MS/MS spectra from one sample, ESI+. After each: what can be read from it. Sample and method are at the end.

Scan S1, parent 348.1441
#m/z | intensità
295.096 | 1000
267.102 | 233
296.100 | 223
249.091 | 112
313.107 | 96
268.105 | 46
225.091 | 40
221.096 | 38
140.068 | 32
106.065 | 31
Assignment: C18H22NO6+; most likely C18H18O6 as [M+NH4]+. No structure assigned. (p = 0.97). RT 3.2 min.
Peaks: 225.091 C15H13O2+; 249.091 C17H13O2+; 267.102 C17H15O3+; 295.096 C18H15O4+; 313.107 C18H17O5+
Chance of each structure for C18H18O6 [M+NH4]+: O=C(O)CCc1ccc(O)c(-c2cc(CCC(=O)O)ccc2O)c1 (21%); 2,2-bis(3-hydroxyphenyl)hexanedioic acid, O=C(O)CCCC(C(=O)O)(c1cccc(O)c1)c1cccc(O)c1 (5%); something else (74%)

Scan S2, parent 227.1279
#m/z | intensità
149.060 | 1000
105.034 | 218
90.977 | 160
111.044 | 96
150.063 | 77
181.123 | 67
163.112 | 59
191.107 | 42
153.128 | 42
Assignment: Composition C12H19O4+; not identified further. Possibly formed in the source. (p = 1.00). RT 3.2 min.
Peaks: 105.034 C7H5O+; 111.044 C6H7O2+; 149.060 C9H9O2+; 153.128 C10H17O+; 163.112 C11H15O+; 181.123 C11H17O2+; 191.107 C12H15O2+

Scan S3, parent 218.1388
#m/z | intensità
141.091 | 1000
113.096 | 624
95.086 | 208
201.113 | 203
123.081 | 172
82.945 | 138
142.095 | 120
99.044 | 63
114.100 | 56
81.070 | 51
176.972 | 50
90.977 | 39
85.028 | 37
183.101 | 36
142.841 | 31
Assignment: Composition C10H20NO4+; not identified further. (p = 1.00). RT 3.3 min.
Peaks: 81.070 C6H9+; 95.086 C7H11+; 99.044 C5H7O2+; 113.096 C7H13O+; 123.081 C8H11O+; 141.091 C8H13O2+; 201.113 C10H17O4+

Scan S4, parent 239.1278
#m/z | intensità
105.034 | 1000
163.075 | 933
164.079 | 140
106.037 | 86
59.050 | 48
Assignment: C13H19O4+; most likely C13H18O4 as [M+H]+. No structure assigned. (p = 0.98). RT 3.7 min.
Peaks: 59.050 C3H7O+; 105.034 C7H5O+; 163.075 C10H11O2+
Chance of each structure for C13H18O4 [M+H]+: 2-[2-(2-methoxyethoxy)ethoxy]-1-phenylethanone, COCCOCCOCC(=O)c1ccccc1 (14%); 1-(2-hydroxypropoxy)propan-2-yl benzoate, CC(O)COCC(C)OC(=O)c1ccccc1 (9%); something else (77%)

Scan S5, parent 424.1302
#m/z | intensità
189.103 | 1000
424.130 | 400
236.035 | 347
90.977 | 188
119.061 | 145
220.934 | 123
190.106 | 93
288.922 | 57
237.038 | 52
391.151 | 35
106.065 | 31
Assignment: Unassigned. RT 3.8 min.

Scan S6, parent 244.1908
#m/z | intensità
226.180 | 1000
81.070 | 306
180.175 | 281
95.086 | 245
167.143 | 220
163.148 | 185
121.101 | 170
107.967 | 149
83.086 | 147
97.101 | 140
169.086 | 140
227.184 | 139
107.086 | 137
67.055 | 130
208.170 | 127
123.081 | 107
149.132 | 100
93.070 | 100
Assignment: C13H26NO3+; most likely C13H25NO3 as [M+H]+. No structure assigned. (p = 0.72). RT 4.0 min.
Peaks: 67.055 C5H7+; 81.070 C6H9+; 83.086 C6H11+; 93.070 C7H9+; 95.086 C7H11+; 97.101 C7H13+; 107.086 C8H11+; 121.101 C9H13+; 123.081 C8H11O+; 149.132 C11H17+; 163.148 C12H19+; 167.143 C11H19O+; 180.175 C12H22N+; 208.170 C13H22NO+; 226.180 C13H24NO2+

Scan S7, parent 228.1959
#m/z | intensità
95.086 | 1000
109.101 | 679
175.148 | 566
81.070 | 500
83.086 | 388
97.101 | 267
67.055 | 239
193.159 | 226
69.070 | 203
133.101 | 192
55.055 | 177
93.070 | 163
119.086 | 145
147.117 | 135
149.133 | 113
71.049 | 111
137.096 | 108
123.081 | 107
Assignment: Composition C13H26NO2+; not identified further. (p = 1.00). RT 4.0 min.
Peaks: 55.055 C4H7+; 67.055 C5H7+; 69.070 C5H9+; 71.049 C4H7O+; 81.070 C6H9+; 83.086 C6H11+; 93.070 C7H9+; 95.086 C7H11+; 97.101 C7H13+; 109.101 C8H13+; 119.086 C9H11+; 123.081 C8H11O+; 133.101 C10H13+; 147.117 C11H15+; 149.133 C11H17+; 175.148 C13H19+; 193.159 C13H21O+

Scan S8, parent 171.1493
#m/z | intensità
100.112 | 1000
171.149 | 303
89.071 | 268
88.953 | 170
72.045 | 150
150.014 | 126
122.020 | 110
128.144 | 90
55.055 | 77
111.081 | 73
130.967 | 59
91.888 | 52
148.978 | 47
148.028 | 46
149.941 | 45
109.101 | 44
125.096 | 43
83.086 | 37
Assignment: C9H19N2O+; most likely C9H18N2O as [M+H]+. No structure assigned. (p = 0.90). RT 5.7 min.
Peaks: 55.055 C4H7+; 72.045 C3H6NO+; 89.071 C3H9N2O+; 100.112 C6H14N+; 109.101 C8H13+; 111.081 C7H11O+; 125.096 C8H13O+; 128.144 C8H18N+; 171.149 precursor
Chance of each structure for C9H18N2O [M+H]+: 3-amino-N-cyclohexylpropanamide, NCCC(=O)NC1CCCCC1 (4%); 1-Cyclohexyl-3-ethylurea, CCNC(=O)NC1CCCCC1 (4%); 2-amino-N-cyclohexylpropanamide, CC(N)C(=O)NC1CCCCC1 (3%); something else (89%)

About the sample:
Species: Homo sapiens
Instrument: Q Exactive
Preparation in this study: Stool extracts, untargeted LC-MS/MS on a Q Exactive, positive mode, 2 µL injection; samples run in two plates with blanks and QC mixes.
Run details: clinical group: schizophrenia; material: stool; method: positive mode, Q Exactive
Title: Schizophrenia and aging study
Accession: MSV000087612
